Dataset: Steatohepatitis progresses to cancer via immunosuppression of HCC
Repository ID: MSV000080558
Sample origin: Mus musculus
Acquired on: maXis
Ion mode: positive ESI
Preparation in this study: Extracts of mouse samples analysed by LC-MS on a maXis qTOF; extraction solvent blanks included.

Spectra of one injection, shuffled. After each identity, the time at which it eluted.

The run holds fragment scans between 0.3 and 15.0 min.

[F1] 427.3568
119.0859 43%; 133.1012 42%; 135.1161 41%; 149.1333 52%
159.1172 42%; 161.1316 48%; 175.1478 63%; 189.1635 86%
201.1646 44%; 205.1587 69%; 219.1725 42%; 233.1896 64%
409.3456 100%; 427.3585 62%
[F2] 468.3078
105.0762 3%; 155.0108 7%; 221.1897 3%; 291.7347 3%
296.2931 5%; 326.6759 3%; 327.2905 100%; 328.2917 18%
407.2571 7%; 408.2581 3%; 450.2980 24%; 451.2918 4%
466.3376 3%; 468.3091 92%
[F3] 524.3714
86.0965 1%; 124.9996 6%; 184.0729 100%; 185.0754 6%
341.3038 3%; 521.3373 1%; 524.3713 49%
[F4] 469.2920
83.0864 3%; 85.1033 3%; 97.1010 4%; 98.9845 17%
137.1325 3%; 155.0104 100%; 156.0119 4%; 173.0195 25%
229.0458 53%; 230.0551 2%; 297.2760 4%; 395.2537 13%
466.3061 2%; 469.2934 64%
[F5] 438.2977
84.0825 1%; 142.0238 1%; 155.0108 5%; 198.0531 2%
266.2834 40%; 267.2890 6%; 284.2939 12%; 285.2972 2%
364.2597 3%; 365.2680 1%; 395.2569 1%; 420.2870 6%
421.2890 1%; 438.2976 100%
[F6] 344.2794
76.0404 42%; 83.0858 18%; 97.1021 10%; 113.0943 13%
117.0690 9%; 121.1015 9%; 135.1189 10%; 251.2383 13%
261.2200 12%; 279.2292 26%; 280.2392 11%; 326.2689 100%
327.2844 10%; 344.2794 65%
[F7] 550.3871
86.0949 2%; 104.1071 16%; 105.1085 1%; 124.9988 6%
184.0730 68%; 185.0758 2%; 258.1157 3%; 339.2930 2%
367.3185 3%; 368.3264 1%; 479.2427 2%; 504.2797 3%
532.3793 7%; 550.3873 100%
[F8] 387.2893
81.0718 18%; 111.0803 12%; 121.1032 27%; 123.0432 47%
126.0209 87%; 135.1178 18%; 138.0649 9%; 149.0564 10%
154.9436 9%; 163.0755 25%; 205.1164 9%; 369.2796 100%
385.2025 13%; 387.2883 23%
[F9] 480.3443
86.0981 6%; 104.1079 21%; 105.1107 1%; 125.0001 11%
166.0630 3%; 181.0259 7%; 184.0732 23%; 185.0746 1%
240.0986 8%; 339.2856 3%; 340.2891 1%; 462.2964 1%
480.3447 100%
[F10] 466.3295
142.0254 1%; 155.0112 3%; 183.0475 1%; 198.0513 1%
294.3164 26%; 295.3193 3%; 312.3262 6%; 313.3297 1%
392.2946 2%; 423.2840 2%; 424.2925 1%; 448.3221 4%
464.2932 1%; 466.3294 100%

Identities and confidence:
F1 (427.3568): Ion formula C29H47O2+; adduct and structure open. Observed at 8.0 min.
Peak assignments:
  119.0859 = C9H11+
  133.1012 = C10H13+
  135.1161 = C10H15+
  149.1333 = C11H17+
  159.1172 = C12H15+
  161.1316 = C12H17+
  175.1478 = C13H19+
  189.1635 = C14H21+
  201.1646 = C15H21+
  205.1587 = C14H21O+
  233.1896 = C16H25O+
  409.3456 = C29H45O+
  427.3585 = C29H47O2+ precursor
F2 (468.3078): Lipid: LPE 17:0 (C22H46NO7P, [M+H]+). Branching and the place of the chain on the backbone are not determined. Observed at 7.9 min.
Peak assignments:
  155.0108 = C3H8O5P+
  327.2905 = C20H39O3+
  407.2571 = C20H40O6P+
  450.2980 = C22H45NO6P+
  468.3091 = C22H47NO7P+ precursor
F3 (524.3714): Ion formula C26H55NO7P+; adduct and structure open. Observed at 8.3 min.
Peak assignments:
  124.9996 = C2H6O4P+
  184.0729 = C5H15NO4P+
  524.3713 = C26H55NO7P+ precursor
F4 (469.2920): [M+H]+ of LPG O-16:1, C22H45O8P. Observed at 8.3 min.
Peak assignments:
  98.9845 = H4O4P+
  155.0104 = C3H8O5P+
  395.2537 = C19H40O6P+
  469.2934 = C22H46O8P+ precursor
F5 (438.2977): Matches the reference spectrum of LPE O-16:1: C21H44NO6P, ion [M+H]+. Observed at 7.8 min.
Peak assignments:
  155.0108 = C3H8O5P+
  198.0531 = C5H13NO5P+
  266.2834 = C18H36N+
  284.2939 = C18H38NO+
  364.2597 = C18H39NO4P+
  420.2870 = C21H43NO5P+
  438.2976 = C21H45NO6P+ precursor
F6 (344.2794): Ion formula C19H38NO4+; adduct and structure open. Observed at 8.3 min.
Peak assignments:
  83.0858 = C6H11+
  117.0690 = C9H9+
  121.1015 = C9H13+
  261.2200 = C18H29O+
  326.2689 = C19H36NO3+
  344.2794 = C19H38NO4+ precursor
F7 (550.3871): [M+H]+ of LPC 20:1, C28H56NO7P (rule-based lipid annotation). The chain is known only by its carbons and double bonds. Observed at 8.7 min.
Peak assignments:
  104.1071 = C5H14NO+
  124.9988 = C2H6O4P+
  184.0730 = C5H15NO4P+
  550.3873 = C28H57NO7P+ precursor
F8 (387.2893): Ion formula C25H39O3+; adduct and structure open. Observed at 8.4 min.
Peak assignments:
  111.0803 = C7H11O+
  123.0432 = C7H7O2+
  163.0755 = C10H11O2+
  369.2796 = C25H37O2+
  387.2883 = C25H39O3+ precursor
F9 (480.3443): Likely formula C24H50NO6P ([M+H]+, ion C24H51NO6P+). Class: Glycerophospholipids. Observed at 7.8 min.
Peak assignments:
  104.1079 = C5H14NO+
  125.0001 = C2H6O4P+
  166.0630 = C5H13NO3P+
  181.0259 = C5H10O5P+
  184.0732 = C5H15NO4P+
  240.0986 = C8H19NO5P+
  480.3447 = C24H51NO6P+ precursor
F10 (466.3295): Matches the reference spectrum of LPE O-18:1: C23H48NO6P, ion [M+H]+. The chain is known only by its carbons and double bonds. Observed at 8.7 min.
Peak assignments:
  155.0112 = C3H8O5P+
  294.3164 = C20H40N+
  312.3262 = C20H42NO+
  466.3294 = C23H49NO6P+ precursor
